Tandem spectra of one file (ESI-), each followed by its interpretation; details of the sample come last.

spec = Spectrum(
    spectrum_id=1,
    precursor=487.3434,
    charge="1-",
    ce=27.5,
    ions={72.9932: (27, "C2HO3-"), 113.0994: 5, 379.3370: (17, "C28H43- loss of C2H4O5"), 397.3469: 64, 398.3482: 15, 423.3285: (25, "C29H43O2- loss of CH2O2 + H2O"), 425.3439: (21, "C29H45O2- loss of CH2O3"), 437.2173: 6, 441.3373: (77, "C29H45O3- loss of CH2O2"), 442.3413: 8, 443.3530: (116, "C29H47O3- loss of CO2"), 444.3578: 22, 469.3333: (83, "C30H45O4- loss of H2O"), 487.3434: (999, "C30H47O5- (precursor)")}
)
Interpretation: The ion is C30H47O5-. (p = 1.00).

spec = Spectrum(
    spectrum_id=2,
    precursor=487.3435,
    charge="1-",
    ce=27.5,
    ions={57.0344: (17, "C3H5O-"), 73.0295: (9, "C3H5O2-"), 99.0453: (8, "C5H7O2-"), 330.9815: 8, 373.2764: (8, "C24H37O3- loss of C6H10O2"), 385.3113: (19, "C26H41O2- loss of C4H6O3"), 425.3430: (19, "C29H45O2- loss of CH2O3"), 443.3528: (38, "C29H47O3- loss of CO2"), 451.3226: (19, "C30H43O3- loss of 2 H2O"), 469.3321: (185, "C30H45O4- loss of H2O"), 470.3359: 21, 487.3431: (999, "C30H47O5- (precursor)")}
)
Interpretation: The ion is C30H47O5-. Likely class: Prenol lipids. (p = 1.00).

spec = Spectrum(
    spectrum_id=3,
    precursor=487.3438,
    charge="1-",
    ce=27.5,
    ions={87.0088: (999, "C3H3O3-"), 425.3448: 70, 443.3523: 69, 469.3314: 99, 487.3426: (592, "C30H47O5- (precursor)")}
)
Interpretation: The ion is C30H47O5-. (p = 0.98).

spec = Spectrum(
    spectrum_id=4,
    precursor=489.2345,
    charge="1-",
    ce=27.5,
    ions={59.0138: (999, "C2H3O2-"), 61.9882: 58, 71.0138: (207, "C3H3O2-"), 73.0296: (101, "C3H5O2-"), 85.0295: (55, "C4H5O2-"), 89.0245: (218, "C3H5O3-"), 101.0245: (130, "C4H5O3-"), 113.0247: (75, "C5H5O3-"), 115.0403: (96, "C5H7O3-"), 119.0351: (91, "C4H7O4-"), 131.0352: (70, "C5H7O4-"), 161.0456: (55, "C6H9O5-"), 179.0565: (46, "C6H11O6-"), 207.1389: (45, "C13H19O2-"), 223.1702: (80, "C14H23O2-"), 267.1603: (587, "C15H23O4-"), 268.1633: 40, 309.2068: (126, "C18H29O4- loss of C5H8O7"), 313.1082: 66, 429.2118: 41}
)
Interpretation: The ion is C23H37O11-. (p = 0.95).

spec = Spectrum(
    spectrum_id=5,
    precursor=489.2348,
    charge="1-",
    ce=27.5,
    ions={59.0139: (999, "C2H3O2-"), 71.0139: (50, "C3H3O2-"), 87.0452: (132, "C4H7O2-"), 267.1603: (694, "C15H23O4-"), 268.1633: 43, 429.2172: 46}
)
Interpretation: The ion is C23H37O11-. (p = 0.95).

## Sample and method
Study organism: Schisandra chinensis
Mass spectrometer: Q Exactive
Study: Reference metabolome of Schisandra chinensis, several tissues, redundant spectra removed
